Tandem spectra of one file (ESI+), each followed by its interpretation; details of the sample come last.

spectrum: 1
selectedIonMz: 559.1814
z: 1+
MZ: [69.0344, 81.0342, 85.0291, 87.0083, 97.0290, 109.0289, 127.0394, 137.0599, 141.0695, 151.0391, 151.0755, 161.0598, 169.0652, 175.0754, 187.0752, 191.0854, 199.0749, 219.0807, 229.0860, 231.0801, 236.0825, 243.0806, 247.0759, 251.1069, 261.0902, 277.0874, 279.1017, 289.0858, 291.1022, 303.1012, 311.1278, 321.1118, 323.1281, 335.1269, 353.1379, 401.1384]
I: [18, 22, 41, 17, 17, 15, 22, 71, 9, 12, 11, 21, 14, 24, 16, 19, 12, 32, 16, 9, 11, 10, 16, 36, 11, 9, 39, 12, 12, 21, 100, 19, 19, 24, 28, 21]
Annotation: Composition C28H31O12+; not identified further. Energy setting: 27.5.
Peak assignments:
69.0344 = C4H5O+
81.0342 = C5H5O+
85.0291 = C4H5O2+
87.0083 = C3H3O3+
97.0290 = C5H5O2+
109.0289 = C6H5O2+
127.0394 = C6H7O3+
137.0599 = C8H9O2+
141.0695 = C11H9+
151.0391 = C8H7O3+
151.0755 = C9H11O2+
161.0598 = C10H9O2+
169.0652 = C12H9O+
175.0754 = C11H11O2+
187.0752 = C12H11O2+
191.0854 = C15H11+
199.0749 = C13H11O2+
219.0807 = C16H11O+
229.0860 = C14H13O3+
231.0801 = C17H11O+
243.0806 = C18H11O+
247.0759 = C17H11O2+
251.1069 = C17H15O2+
277.0874 = C18H13O3+
279.1017 = C18H15O3+
289.0858 = C19H13O3+
291.1022 = C19H15O3+
311.1278 = C19H19O4+
323.1281 = C20H19O4+
401.1384 = C25H21O5+

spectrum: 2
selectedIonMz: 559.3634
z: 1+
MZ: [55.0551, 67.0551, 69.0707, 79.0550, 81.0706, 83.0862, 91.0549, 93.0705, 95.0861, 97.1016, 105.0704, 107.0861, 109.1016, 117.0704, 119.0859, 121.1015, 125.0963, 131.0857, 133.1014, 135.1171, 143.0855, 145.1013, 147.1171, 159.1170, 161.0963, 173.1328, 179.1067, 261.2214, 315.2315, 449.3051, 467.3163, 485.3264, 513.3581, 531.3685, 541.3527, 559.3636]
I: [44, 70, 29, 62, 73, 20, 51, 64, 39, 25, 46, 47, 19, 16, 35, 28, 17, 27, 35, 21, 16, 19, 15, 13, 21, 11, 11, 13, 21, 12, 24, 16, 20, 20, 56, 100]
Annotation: Composition C33H51O7+; not identified further. Energy setting: 27.5.
Peak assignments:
55.0551 = C4H7+
67.0551 = C5H7+
69.0707 = C5H9+
79.0550 = C6H7+
81.0706 = C6H9+
83.0862 = C6H11+
91.0549 = C7H7+
93.0705 = C7H9+
95.0861 = C7H11+
97.1016 = C7H13+
105.0704 = C8H9+
107.0861 = C8H11+
109.1016 = C8H13+
117.0704 = C9H9+
119.0859 = C9H11+
121.1015 = C9H13+
125.0963 = C8H13O+
131.0857 = C10H11+
133.1014 = C10H13+
135.1171 = C10H15+
143.0855 = C11H11+
145.1013 = C11H13+
147.1171 = C11H15+
159.1170 = C12H15+
161.0963 = C11H13O+
173.1328 = C13H17+
179.1067 = C11H15O2+
261.2214 = C18H29O+
449.3051 = C30H41O3+
467.3163 = C30H43O4+ (C3H8O3 lost)
485.3264 = C30H45O5+ (C3H6O2 lost)
513.3581 = C32H49O5+ (CH2O2 lost)
531.3685 = C32H51O6+ (CO lost)
541.3527 = C33H49O6+ (H2O lost)
559.3636 = C33H51O7+ precursor

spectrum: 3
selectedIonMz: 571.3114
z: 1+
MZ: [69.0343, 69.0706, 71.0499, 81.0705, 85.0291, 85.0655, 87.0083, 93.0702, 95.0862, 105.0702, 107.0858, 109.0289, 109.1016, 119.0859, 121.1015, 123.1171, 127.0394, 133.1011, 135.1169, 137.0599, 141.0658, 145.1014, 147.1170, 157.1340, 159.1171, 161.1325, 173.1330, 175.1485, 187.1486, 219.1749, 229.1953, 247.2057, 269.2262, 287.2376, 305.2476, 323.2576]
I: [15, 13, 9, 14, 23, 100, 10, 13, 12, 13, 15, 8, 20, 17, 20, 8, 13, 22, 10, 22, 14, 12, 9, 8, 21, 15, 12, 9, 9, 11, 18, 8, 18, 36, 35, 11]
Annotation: C29H47O11+; most likely C29H46O11 as [M+H]+. No structure assigned. Class: Prenol lipids. Energy setting: 27.5.
Peak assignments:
69.0343 = C4H5O+
69.0706 = C5H9+
71.0499 = C4H7O+
81.0705 = C6H9+
85.0291 = C4H5O2+
85.0655 = C5H9O+
87.0083 = C3H3O3+
93.0702 = C7H9+
95.0862 = C7H11+
105.0702 = C8H9+
107.0858 = C8H11+
109.0289 = C6H5O2+
109.1016 = C8H13+
119.0859 = C9H11+
121.1015 = C9H13+
123.1171 = C9H15+
127.0394 = C6H7O3+
133.1011 = C10H13+
135.1169 = C10H15+
137.0599 = C8H9O2+
145.1014 = C11H13+
147.1170 = C11H15+
159.1171 = C12H15+
161.1325 = C12H17+
173.1330 = C13H17+
175.1485 = C13H19+
187.1486 = C14H19+
219.1749 = C15H23O+
229.1953 = C17H25+
247.2057 = C17H27O+
269.2262 = C20H29+
287.2376 = C20H31O+
305.2476 = C20H33O2+

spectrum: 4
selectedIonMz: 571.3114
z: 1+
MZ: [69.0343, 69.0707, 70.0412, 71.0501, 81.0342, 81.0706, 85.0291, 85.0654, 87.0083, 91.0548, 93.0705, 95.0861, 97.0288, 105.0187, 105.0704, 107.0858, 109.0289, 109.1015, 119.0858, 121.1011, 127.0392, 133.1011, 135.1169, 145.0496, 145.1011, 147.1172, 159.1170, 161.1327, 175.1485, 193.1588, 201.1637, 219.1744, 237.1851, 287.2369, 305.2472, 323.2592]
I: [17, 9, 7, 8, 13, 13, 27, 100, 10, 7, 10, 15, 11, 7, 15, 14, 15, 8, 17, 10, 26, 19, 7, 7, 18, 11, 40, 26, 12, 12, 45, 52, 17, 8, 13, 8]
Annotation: Composition C29H47O11+; not identified further. Energy setting: 27.5.
Peak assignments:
69.0343 = C4H5O+
69.0707 = C5H9+
71.0501 = C4H7O+
81.0342 = C5H5O+
81.0706 = C6H9+
85.0291 = C4H5O2+
85.0654 = C5H9O+
87.0083 = C3H3O3+
91.0548 = C7H7+
93.0705 = C7H9+
95.0861 = C7H11+
97.0288 = C5H5O2+
105.0187 = C3H5O4+
105.0704 = C8H9+
107.0858 = C8H11+
109.0289 = C6H5O2+
109.1015 = C8H13+
119.0858 = C9H11+
121.1011 = C9H13+
127.0392 = C6H7O3+
133.1011 = C10H13+
135.1169 = C10H15+
145.0496 = C6H9O4+
145.1011 = C11H13+
147.1172 = C11H15+
159.1170 = C12H15+
161.1327 = C12H17+
175.1485 = C13H19+
193.1588 = C13H21O+
201.1637 = C15H21+
219.1744 = C15H23O+
237.1851 = C15H25O2+
287.2369 = C20H31O+
323.2592 = C20H35O3+
Ranked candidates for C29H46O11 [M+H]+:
C=C1C(OC2OC(COC(=O)CC(=O)O)C(O)C(O)C2O)CC2C(C)(C)C(O)CCC2(C)C1CCC(C)=CCO, p=13%
C=C1C(OC2OC(CO)C(O)C(O)C2O)CC2C(C)(C)C(O)CCC2(C)C1CCC(C)=CCOC(=O)CC(=O)O, p=11%
other, p=76%

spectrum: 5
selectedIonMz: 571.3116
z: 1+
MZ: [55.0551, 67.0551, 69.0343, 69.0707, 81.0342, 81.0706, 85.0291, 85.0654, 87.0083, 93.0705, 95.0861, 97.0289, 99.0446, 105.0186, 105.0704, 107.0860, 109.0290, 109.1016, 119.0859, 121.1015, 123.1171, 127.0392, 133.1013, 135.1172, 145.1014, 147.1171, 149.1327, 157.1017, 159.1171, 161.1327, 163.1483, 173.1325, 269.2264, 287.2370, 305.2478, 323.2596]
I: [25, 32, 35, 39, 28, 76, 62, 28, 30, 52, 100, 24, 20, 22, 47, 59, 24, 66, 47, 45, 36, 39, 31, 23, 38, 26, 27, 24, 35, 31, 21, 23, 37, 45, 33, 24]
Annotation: C29H47O11+; most likely C29H46O11 as [M+H]+. No structure assigned. Energy setting: 27.5.
Peak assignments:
55.0551 = C4H7+
67.0551 = C5H7+
69.0343 = C4H5O+
69.0707 = C5H9+
81.0342 = C5H5O+
81.0706 = C6H9+
85.0291 = C4H5O2+
85.0654 = C5H9O+
87.0083 = C3H3O3+
93.0705 = C7H9+
95.0861 = C7H11+
97.0289 = C5H5O2+
99.0446 = C5H7O2+
105.0186 = C3H5O4+
105.0704 = C8H9+
107.0860 = C8H11+
109.0290 = C6H5O2+
109.1016 = C8H13+
119.0859 = C9H11+
121.1015 = C9H13+
123.1171 = C9H15+
127.0392 = C6H7O3+
133.1013 = C10H13+
135.1172 = C10H15+
145.1014 = C11H13+
147.1171 = C11H15+
149.1327 = C11H17+
157.1017 = C12H13+
159.1171 = C12H15+
161.1327 = C12H17+
163.1483 = C12H19+
173.1325 = C13H17+
269.2264 = C20H29+
287.2370 = C20H31O+
305.2478 = C20H33O2+
323.2596 = C20H35O3+

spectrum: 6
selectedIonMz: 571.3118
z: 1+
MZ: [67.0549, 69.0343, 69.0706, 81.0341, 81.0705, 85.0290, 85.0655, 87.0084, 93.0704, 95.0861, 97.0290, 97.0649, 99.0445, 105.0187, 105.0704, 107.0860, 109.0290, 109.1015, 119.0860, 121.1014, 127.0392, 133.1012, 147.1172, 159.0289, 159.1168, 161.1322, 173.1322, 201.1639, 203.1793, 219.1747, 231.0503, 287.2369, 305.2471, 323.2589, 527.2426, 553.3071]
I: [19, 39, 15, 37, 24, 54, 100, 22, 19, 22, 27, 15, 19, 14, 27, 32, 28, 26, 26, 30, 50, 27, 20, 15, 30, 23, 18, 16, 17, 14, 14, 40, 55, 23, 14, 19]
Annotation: C29H47O11+; most likely C29H46O11 as [M+H]+. No structure assigned. Energy setting: 27.5.
Peak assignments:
67.0549 = C5H7+
69.0343 = C4H5O+
69.0706 = C5H9+
81.0341 = C5H5O+
81.0705 = C6H9+
85.0290 = C4H5O2+
85.0655 = C5H9O+
87.0084 = C3H3O3+
93.0704 = C7H9+
95.0861 = C7H11+
97.0290 = C5H5O2+
97.0649 = C6H9O+
99.0445 = C5H7O2+
105.0187 = C3H5O4+
105.0704 = C8H9+
107.0860 = C8H11+
109.0290 = C6H5O2+
109.1015 = C8H13+
119.0860 = C9H11+
121.1014 = C9H13+
127.0392 = C6H7O3+
133.1012 = C10H13+
147.1172 = C11H15+
159.0289 = C6H7O5+
159.1168 = C12H15+
161.1322 = C12H17+
173.1322 = C13H17+
201.1639 = C15H21+
203.1793 = C15H23+
219.1747 = C15H23O+
231.0503 = C9H11O7+
287.2369 = C20H31O+
323.2589 = C20H35O3+

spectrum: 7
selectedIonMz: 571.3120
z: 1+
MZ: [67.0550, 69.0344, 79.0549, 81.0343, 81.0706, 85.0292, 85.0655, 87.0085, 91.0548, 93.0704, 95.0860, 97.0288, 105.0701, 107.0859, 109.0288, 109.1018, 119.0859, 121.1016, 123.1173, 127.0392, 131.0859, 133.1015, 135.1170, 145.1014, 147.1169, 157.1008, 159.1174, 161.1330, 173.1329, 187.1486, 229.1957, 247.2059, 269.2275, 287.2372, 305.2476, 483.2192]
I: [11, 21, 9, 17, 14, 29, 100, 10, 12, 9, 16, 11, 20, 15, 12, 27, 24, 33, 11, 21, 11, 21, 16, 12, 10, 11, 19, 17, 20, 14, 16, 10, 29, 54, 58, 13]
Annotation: C29H47O11+; most likely C29H46O11 as [M+H]+. No structure assigned. Energy setting: 27.5.
Peak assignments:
67.0550 = C5H7+
69.0344 = C4H5O+
79.0549 = C6H7+
81.0343 = C5H5O+
81.0706 = C6H9+
85.0292 = C4H5O2+
85.0655 = C5H9O+
87.0085 = C3H3O3+
91.0548 = C7H7+
93.0704 = C7H9+
95.0860 = C7H11+
97.0288 = C5H5O2+
105.0701 = C8H9+
107.0859 = C8H11+
109.0288 = C6H5O2+
109.1018 = C8H13+
119.0859 = C9H11+
121.1016 = C9H13+
123.1173 = C9H15+
127.0392 = C6H7O3+
131.0859 = C10H11+
133.1015 = C10H13+
135.1170 = C10H15+
145.1014 = C11H13+
147.1169 = C11H15+
157.1008 = C12H13+
159.1174 = C12H15+
161.1330 = C12H17+
173.1329 = C13H17+
187.1486 = C14H19+
229.1957 = C17H25+
247.2059 = C17H27O+
269.2275 = C20H29+
287.2372 = C20H31O+
305.2476 = C20H33O2+

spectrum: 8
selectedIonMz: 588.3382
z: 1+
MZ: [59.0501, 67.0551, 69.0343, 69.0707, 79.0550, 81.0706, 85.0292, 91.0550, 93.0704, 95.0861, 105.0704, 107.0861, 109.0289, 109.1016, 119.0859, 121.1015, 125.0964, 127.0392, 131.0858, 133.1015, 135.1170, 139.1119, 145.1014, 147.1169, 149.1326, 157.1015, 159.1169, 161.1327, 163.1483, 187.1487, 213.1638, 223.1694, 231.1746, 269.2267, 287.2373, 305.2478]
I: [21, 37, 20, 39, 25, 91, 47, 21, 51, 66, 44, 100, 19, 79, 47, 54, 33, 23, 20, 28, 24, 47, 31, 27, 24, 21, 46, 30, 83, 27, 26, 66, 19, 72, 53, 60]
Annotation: C29H50NO11+; most likely C29H46O11 as [M+NH4]+. No structure assigned. Energy setting: 27.5.
Peak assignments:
59.0501 = C3H7O+
67.0551 = C5H7+
69.0343 = C4H5O+
69.0707 = C5H9+
79.0550 = C6H7+
81.0706 = C6H9+
85.0292 = C4H5O2+
91.0550 = C7H7+
93.0704 = C7H9+
95.0861 = C7H11+
105.0704 = C8H9+
107.0861 = C8H11+
109.0289 = C6H5O2+
109.1016 = C8H13+
119.0859 = C9H11+
121.1015 = C9H13+
125.0964 = C8H13O+
127.0392 = C6H7O3+
131.0858 = C10H11+
133.1015 = C10H13+
135.1170 = C10H15+
139.1119 = C9H15O+
145.1014 = C11H13+
147.1169 = C11H15+
149.1326 = C11H17+
157.1015 = C12H13+
159.1169 = C12H15+
161.1327 = C12H17+
163.1483 = C12H19+
187.1487 = C14H19+
213.1638 = C16H21+
223.1694 = C14H23O2+
231.1746 = C16H23O+
269.2267 = C20H29+
287.2373 = C20H31O+
305.2478 = C20H33O2+
Ranked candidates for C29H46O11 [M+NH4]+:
C=C1C(OC2OC(CO)C(O)C(O)C2O)CC2C(C)(C)C(O)CCC2(C)C1CCC(C)=CCOC(=O)CC(=O)O, p=17%
other, p=83%

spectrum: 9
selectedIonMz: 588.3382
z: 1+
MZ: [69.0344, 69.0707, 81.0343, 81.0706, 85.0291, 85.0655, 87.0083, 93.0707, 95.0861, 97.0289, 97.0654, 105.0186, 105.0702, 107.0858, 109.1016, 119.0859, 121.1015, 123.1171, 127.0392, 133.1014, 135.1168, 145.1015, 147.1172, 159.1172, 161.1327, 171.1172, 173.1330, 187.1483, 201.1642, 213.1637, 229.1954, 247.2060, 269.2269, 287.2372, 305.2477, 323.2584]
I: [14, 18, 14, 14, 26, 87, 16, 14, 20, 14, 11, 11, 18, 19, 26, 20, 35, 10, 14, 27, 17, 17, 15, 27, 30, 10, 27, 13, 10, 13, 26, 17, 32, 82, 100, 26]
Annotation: C29H50NO11+; most likely C29H46O11 as [M+NH4]+. No structure assigned. Energy setting: 27.5.
Peak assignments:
69.0344 = C4H5O+
69.0707 = C5H9+
81.0343 = C5H5O+
81.0706 = C6H9+
85.0291 = C4H5O2+
85.0655 = C5H9O+
87.0083 = C3H3O3+
93.0707 = C7H9+
95.0861 = C7H11+
97.0289 = C5H5O2+
97.0654 = C6H9O+
105.0186 = C3H5O4+
105.0702 = C8H9+
107.0858 = C8H11+
109.1016 = C8H13+
119.0859 = C9H11+
121.1015 = C9H13+
123.1171 = C9H15+
127.0392 = C6H7O3+
133.1014 = C10H13+
135.1168 = C10H15+
145.1015 = C11H13+
147.1172 = C11H15+
159.1172 = C12H15+
161.1327 = C12H17+
171.1172 = C13H15+
173.1330 = C13H17+
187.1483 = C14H19+
201.1642 = C15H21+
213.1637 = C16H21+
229.1954 = C17H25+
247.2060 = C17H27O+
269.2269 = C20H29+
287.2372 = C20H31O+
305.2477 = C20H33O2+
323.2584 = C20H35O3+
Ranked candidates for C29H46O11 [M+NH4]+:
C=C1C(OC2OC(CO)C(O)C(O)C2O)CC2C(C)(C)C(O)CCC2(C)C1CCC(C)=CCOC(=O)CC(=O)O, p=13%
C=C1C(OC2OC(COC(=O)CC(=O)O)C(O)C(O)C2O)CC2C(C)(C)C(O)CCC2(C)C1CCC(C)=CCO, p=4%
other, p=83%

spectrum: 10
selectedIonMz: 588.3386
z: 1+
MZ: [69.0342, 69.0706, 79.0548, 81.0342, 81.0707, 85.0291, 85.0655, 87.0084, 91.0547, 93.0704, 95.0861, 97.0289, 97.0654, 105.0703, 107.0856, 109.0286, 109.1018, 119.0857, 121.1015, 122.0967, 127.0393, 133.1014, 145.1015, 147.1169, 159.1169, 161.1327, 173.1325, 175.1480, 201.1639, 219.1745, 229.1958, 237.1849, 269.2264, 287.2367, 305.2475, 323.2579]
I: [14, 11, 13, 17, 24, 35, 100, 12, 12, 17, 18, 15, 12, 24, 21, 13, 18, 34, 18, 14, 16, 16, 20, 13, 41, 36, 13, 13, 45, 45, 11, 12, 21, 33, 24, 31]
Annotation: C29H50NO11+; most likely C29H46O11 as [M+NH4]+. No structure assigned. Energy setting: 27.5.
Peak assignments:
69.0342 = C4H5O+
69.0706 = C5H9+
79.0548 = C6H7+
81.0342 = C5H5O+
81.0707 = C6H9+
85.0291 = C4H5O2+
85.0655 = C5H9O+
87.0084 = C3H3O3+
91.0547 = C7H7+
93.0704 = C7H9+
95.0861 = C7H11+
97.0289 = C5H5O2+
97.0654 = C6H9O+
105.0703 = C8H9+
107.0856 = C8H11+
109.0286 = C6H5O2+
109.1018 = C8H13+
119.0857 = C9H11+
121.1015 = C9H13+
127.0393 = C6H7O3+
133.1014 = C10H13+
145.1015 = C11H13+
147.1169 = C11H15+
159.1169 = C12H15+
161.1327 = C12H17+
173.1325 = C13H17+
175.1480 = C13H19+
201.1639 = C15H21+
219.1745 = C15H23O+
229.1958 = C17H25+
237.1849 = C15H25O2+
269.2264 = C20H29+
287.2367 = C20H31O+
305.2475 = C20H33O2+
323.2579 = C20H35O3+
Ranked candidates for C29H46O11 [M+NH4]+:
C=C1C(OC2OC(CO)C(O)C(O)C2O)CC2C(C)(C)C(O)CCC2(C)C1CCC(C)=CCOC(=O)CC(=O)O, p=13%
C=C1C(OC2OC(COC(=O)CC(=O)O)C(O)C(O)C2O)CC2C(C)(C)C(O)CCC2(C)C1CCC(C)=CCO, p=4%
other, p=83%

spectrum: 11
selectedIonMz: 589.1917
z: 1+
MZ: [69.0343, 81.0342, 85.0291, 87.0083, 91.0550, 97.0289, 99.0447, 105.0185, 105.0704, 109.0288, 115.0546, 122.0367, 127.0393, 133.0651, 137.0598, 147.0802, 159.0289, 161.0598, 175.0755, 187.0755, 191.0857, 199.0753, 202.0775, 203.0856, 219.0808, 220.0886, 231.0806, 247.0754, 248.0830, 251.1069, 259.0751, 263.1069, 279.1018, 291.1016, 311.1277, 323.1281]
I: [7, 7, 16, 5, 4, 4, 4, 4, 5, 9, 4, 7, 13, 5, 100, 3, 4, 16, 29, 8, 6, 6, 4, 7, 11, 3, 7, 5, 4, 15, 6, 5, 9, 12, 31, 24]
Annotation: Composition C29H33O13+; not identified further. Energy setting: 27.5.
Peak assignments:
69.0343 = C4H5O+
81.0342 = C5H5O+
85.0291 = C4H5O2+
87.0083 = C3H3O3+
91.0550 = C7H7+
97.0289 = C5H5O2+
105.0704 = C8H9+
109.0288 = C6H5O2+
127.0393 = C6H7O3+
133.0651 = C9H9O+
137.0598 = C8H9O2+
161.0598 = C10H9O2+
175.0755 = C11H11O2+
187.0755 = C12H11O2+
191.0857 = C15H11+
199.0753 = C13H11O2+
203.0856 = C16H11+
219.0808 = C16H11O+
231.0806 = C17H11O+
247.0754 = C17H11O2+
251.1069 = C17H15O2+
259.0751 = C18H11O2+
263.1069 = C18H15O2+
279.1018 = C18H15O3+
291.1016 = C19H15O3+
311.1277 = C19H19O4+
323.1281 = C20H19O4+

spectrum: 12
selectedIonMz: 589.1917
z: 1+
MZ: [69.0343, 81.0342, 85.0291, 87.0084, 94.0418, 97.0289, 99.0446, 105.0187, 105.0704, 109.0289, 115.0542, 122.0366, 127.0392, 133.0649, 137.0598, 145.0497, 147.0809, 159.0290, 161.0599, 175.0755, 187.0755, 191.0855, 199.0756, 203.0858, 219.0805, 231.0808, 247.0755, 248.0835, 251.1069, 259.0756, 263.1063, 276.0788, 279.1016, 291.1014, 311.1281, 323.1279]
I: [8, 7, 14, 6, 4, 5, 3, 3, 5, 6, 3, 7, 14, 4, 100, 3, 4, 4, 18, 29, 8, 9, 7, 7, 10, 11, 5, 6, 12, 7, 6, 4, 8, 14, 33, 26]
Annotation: Composition C29H33O13+; not identified further. Energy setting: 27.5.
Peak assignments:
69.0343 = C4H5O+
81.0342 = C5H5O+
85.0291 = C4H5O2+
87.0084 = C3H3O3+
97.0289 = C5H5O2+
105.0704 = C8H9+
109.0289 = C6H5O2+
127.0392 = C6H7O3+
133.0649 = C9H9O+
137.0598 = C8H9O2+
159.0290 = C6H7O5+
161.0599 = C10H9O2+
175.0755 = C11H11O2+
187.0755 = C12H11O2+
191.0855 = C15H11+
199.0756 = C13H11O2+
203.0858 = C16H11+
219.0805 = C16H11O+
231.0808 = C17H11O+
247.0755 = C17H11O2+
251.1069 = C17H15O2+
259.0756 = C18H11O2+
279.1016 = C18H15O3+
291.1014 = C19H15O3+
311.1281 = C19H19O4+
323.1279 = C20H19O4+

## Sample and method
Study organism: Adiantum capillus-veneris
MS platform: Q Exactive
Dataset: Reference metabolome of Adiantum capillus-veneris, several tissues, redundant spectra removed
